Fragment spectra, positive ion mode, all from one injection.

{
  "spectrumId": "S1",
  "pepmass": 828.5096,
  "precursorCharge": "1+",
  "ms2": [[61.0288, 4, "C2H5O2+"], [69.0338, 16, "C4H5O+"], [85.0286, 60, "C4H5O2+"], [95.0853, 10, "C7H11+"], [97.0284, 44, "C5H5O2+"], [99.0443, 12, "C5H7O2+"], [109.0285, 90, "C6H5O2+"], [123.1166, 4], [127.0391, 79, "C6H7O3+"], [128.0422, 4], [139.0391, 5, "C7H7O3+"], [145.0498, 57, "C6H9O4+"], [146.0529, 3], [147.1172, 4], [149.1333, 4], [169.0495, 18, "C8H9O4+"], [175.1480, 6, "C13H19+"], [177.1633, 4], [187.0601, 17, "C8H11O5+"], [189.1639, 5, "C14H21+"], [201.1642, 3], [205.0710, 100, "C8H13O6+"], [206.0731, 4], [421.3492, 6, "C30H45O+"], [439.3553, 11, "C30H47O2+"], [457.3678, 11, "C30H49O3+"], [638.6978, 4], [741.8837, 3], [780.4323, 3]]
}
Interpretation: Likely formula C43H70O14 ([M+NH4]+, ion C43H74NO14+). RT = 264 s

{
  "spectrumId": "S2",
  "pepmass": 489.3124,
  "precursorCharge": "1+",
  "ms2": [[81.0701, 38, "C6H9+"], [93.0698, 31, "C7H9+"], [95.0856, 79, "C7H11+"], [105.0699, 31, "C8H9+"], [107.0855, 83, "C8H11+"], [109.1013, 64, "C8H13+"], [119.0857, 74, "C9H11+"], [121.1012, 80, "C9H13+"], [133.1012, 54, "C10H13+"], [135.1170, 33, "C10H15+"], [145.1013, 56, "C11H13+"], [147.1169, 60, "C11H15+"], [149.1327, 34, "C11H17+"], [157.1012, 28, "C12H13+"], [159.1170, 63, "C12H15+"], [161.1326, 76, "C12H17+"], [163.1483, 44, "C12H19+"], [171.1171, 36, "C13H15+"], [173.1327, 83, "C13H17+"], [175.1483, 100, "C13H19+"], [177.1637, 28, "C13H21+"], [185.1325, 53, "C14H17+"], [187.1482, 82, "C14H19+"], [189.1639, 63, "C14H21+"], [199.1481, 36, "C15H19+"], [201.1641, 38, "C15H21+"], [203.1434, 28, "C14H19O+"], [205.1590, 29, "C14H21O+"], [217.1598, 27, "C15H21O+"], [221.1537, 44, "C14H21O2+"], [233.1537, 65, "C15H21O2+"], [245.1539, 26, "C16H21O2+"], [407.2931, 58, "C28H39O2+"], [425.3048, 74, "C28H41O3+"], [435.2860, 39], [453.2945, 41, "C30H42ClO+"]]
}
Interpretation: Ion C30H46ClO3+; neutral C30H45ClO3, RDBE 8; structure open. RT = 267 s

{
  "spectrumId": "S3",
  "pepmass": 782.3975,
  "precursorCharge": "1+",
  "ms2": [[71.0132, 4], [85.0286, 100, "C4H5O2+"], [86.0318, 4], [87.0077, 6, "C3H3O3+"], [105.0183, 6, "C3H5O4+"], [113.0233, 8, "C5H5O3+"], [131.0342, 6, "C5H7O4+"], [141.0184, 16, "C6H5O4+"], [159.0289, 20, "C6H7O5+"], [171.0287, 13, "C7H7O5+"], [187.1480, 9, "C14H19+"], [189.1642, 5, "C14H21+"], [201.1639, 4], [203.1796, 4, "C15H23+"], [205.1591, 4, "C14H21O+"], [227.0182, 9, "C9H7O7+"], [245.0288, 12, "C9H9O8+"], [263.0396, 40, "C9H11O9+"], [393.3159, 4, "C28H41O+"], [457.3318, 11, "C29H45O4+"]]
}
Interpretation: Likely formula C39H56O15 ([M+NH4]+, ion C39H60NO15+). RT = 268 s

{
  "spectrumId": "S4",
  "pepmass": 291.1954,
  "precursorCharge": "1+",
  "ms2": [[57.0705, 14, "C4H9+"], [58.0656, 9], [65.9304, 10], [69.0702, 21, "C5H9+"], [81.0698, 21, "C6H9+"], [83.0854, 13, "C6H11+"], [83.9875, 10], [91.0539, 15, "C7H7+"], [93.0700, 17, "C7H9+"], [95.0856, 22, "C7H11+"], [105.0697, 15, "C8H9+"], [107.0853, 50, "C8H11+"], [109.1013, 16, "C8H13+"], [117.0695, 15, "C9H9+"], [119.0855, 12, "C9H11+"], [121.1013, 51, "C9H13+"], [122.0808, 11], [131.0855, 11, "C10H11+"], [133.1013, 24, "C10H13+"], [157.1004, 13, "C12H13+"], [159.1163, 16, "C12H15+"], [161.1326, 25, "C12H17+"], [227.1791, 57, "C17H23+"], [242.2476, 56], [245.1899, 18, "C17H25O+"], [273.1848, 84, "C18H25O2+"], [274.1904, 14], [278.0894, 11], [291.1955, 100, "C18H27O3+ precursor"]]
}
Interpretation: Composition C18H27O3+; not identified further. RT = 264 s

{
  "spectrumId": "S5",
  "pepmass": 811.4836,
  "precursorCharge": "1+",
  "ms2": [[61.0290, 6, "C2H5O2+"], [69.0339, 18, "C4H5O+"], [73.0286, 7, "C3H5O2+"], [81.0338, 7, "C5H5O+"], [85.0286, 41, "C4H5O2+"], [95.0856, 20, "C7H11+"], [97.0285, 75, "C5H5O2+"], [99.0441, 14, "C5H7O2+"], [107.0854, 10, "C8H11+"], [109.0286, 26, "C6H5O2+"], [109.1013, 12, "C8H13+"], [119.0858, 6, "C9H11+"], [121.1012, 7, "C9H13+"], [127.0390, 59, "C6H7O3+"], [133.1010, 8, "C10H13+"], [135.1170, 14, "C10H15+"], [145.0497, 100, "C6H9O4+"], [147.1165, 7, "C11H15+"], [149.1324, 14, "C11H17+"], [159.1167, 7, "C12H15+"], [161.1326, 10, "C12H17+"], [163.1486, 7, "C12H19+"], [175.1479, 10, "C13H19+"], [177.1642, 9, "C13H21+"], [187.0602, 15, "C8H11O5+"], [189.1635, 10, "C14H21+"], [201.1637, 9, "C15H21+"], [203.1801, 8, "C15H23+"], [205.0707, 54, "C8H13O6+"], [215.1797, 8, "C16H23+"], [219.1747, 7, "C15H23O+"], [233.1901, 6, "C16H25O+"], [421.3456, 14, "C30H45O+"], [439.3573, 19, "C30H47O2+"], [440.3617, 7], [457.3672, 18, "C30H49O3+"]]
}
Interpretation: Likely formula C43H70O14 ([M+H]+, ion C43H71O14+). Class: Prenol lipids. RT = 262 s

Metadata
Organism: Mus musculus
Acquired on: Q Exactive
Preparation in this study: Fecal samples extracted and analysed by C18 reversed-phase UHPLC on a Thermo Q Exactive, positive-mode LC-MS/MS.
This injection: medium: regular chow diet; latitude and longitude as deposited: 42.06 N, 87.67 W; treatment: control (no sleep disruption); strain: C57BL/6N; time: day 2 of sleep disruption; material: feces; method: C18 RP UHPLC, Q Exactive, positive mode
Dataset: ONR MouseStudy
Keywords: Sleep Disruption
